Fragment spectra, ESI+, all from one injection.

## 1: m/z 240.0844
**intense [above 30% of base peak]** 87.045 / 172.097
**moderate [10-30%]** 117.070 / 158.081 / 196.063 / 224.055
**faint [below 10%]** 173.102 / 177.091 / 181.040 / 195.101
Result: Likely formula C9H15NO5 ([M+Na]+, ion C9H15NNaO5+). Likely class: Carboxylic acids and derivatives. This ion alone may not settle the call. (p = 0.92). RT 130 s.
Peak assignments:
87.045 C4H7O2+
117.070 C9H9+
158.081 C7H12NO3+ (loss of C2H3NaO2)
172.097 C8H14NO3+ (loss of CHNaO2)

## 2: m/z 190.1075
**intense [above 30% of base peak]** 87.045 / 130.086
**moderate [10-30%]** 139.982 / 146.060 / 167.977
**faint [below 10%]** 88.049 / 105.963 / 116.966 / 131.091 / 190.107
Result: Composition C8H16NO4+; not identified further. Likely class: Carboxylic acids and derivatives. (p = 1.00). RT 127 s.
Peak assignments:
87.045 C4H7O2+
130.086 C6H12NO2+ (loss of C2H4O2)
190.107 C8H16NO4+ precursor

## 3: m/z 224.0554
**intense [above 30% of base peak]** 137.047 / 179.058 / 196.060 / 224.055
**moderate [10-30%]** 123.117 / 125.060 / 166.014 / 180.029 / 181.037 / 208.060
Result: Composition C10H10NO5+; not identified further. (p = 1.00). RT 128 s.
Peak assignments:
125.060 C7H9O2+ (loss of C3HNO3)
137.047 C7H7NO2+•
166.014 C7H4NO4+ (loss of C3H6O)
179.058 C9H9NO3+•
180.029 C8H6NO4+ (loss of C2H4O)
181.037 C8H7NO4+•
196.060 C9H10NO4+ (loss of CO)
224.055 C10H10NO5+ precursor

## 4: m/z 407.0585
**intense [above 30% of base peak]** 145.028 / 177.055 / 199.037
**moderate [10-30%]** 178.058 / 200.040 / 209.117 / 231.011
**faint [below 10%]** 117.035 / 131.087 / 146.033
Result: Likely formula C16H16O11 ([M+Na]+, ion C16H16NaO11+). (p = 0.99). RT 131 s.
Peak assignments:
145.028 C9H5O2+
177.055 C10H9O3+
199.037 C10H8NaO3+
231.011 C6H8NaO8+
Possible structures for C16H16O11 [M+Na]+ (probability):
2-Feruloylhydroxycitric acid, COc1cc(C=CC(=O)OC(C(=O)O)C(O)(CC(=O)O)C(=O)O)ccc1O, p=0.45
none of these, p=0.55

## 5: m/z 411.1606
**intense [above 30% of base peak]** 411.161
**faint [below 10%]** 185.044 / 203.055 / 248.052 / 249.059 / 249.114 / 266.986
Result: Not annotated. RT 122 s.

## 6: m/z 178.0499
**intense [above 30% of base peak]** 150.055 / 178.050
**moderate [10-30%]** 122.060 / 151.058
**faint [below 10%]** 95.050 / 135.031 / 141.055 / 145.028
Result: Composition C9H8NO3+; not identified further. (p = 1.00). RT 120 s.
Peak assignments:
95.050 C6H7O+ (loss of C3HNO2)
122.060 C7H8NO+ (loss of C2O2)
150.055 C8H8NO2+ (loss of CO)
178.050 C9H8NO3+ precursor

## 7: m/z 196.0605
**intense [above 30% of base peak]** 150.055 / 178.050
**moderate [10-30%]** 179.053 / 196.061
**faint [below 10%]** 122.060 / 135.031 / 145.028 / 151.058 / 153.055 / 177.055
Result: Composition C9H10NO4+; not identified further. (p = 1.00). RT 122 s.
Peak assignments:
122.060 C7H8NO+ (loss of C2H2O3)
150.055 C8H8NO2+ (loss of CH2O2)
178.050 C9H8NO3+ (loss of H2O)
196.061 C9H10NO4+ precursor

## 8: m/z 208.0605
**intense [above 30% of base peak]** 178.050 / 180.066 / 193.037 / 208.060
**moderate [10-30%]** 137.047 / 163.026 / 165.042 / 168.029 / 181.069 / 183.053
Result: Composition C10H10NO4+; not identified further. (p = 1.00). RT 119 s.
Peak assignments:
137.047 C7H7NO2+•
163.026 C8H5NO3+•
165.042 C8H7NO3+•
168.029 C7H6NO4+ (loss of C3H4)
178.050 C9H8NO3+ (loss of CH2O)
180.066 C9H10NO3+ (loss of CO)
183.053 C8H9NO4+•
193.037 C9H7NO4+•
208.060 C10H10NO4+ precursor

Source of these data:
Species: Zea mays
Acquired on: Q-Exactive
Health: infected
Method: Q-Exactive LC-MS/MS
Title: 3D-Maize I
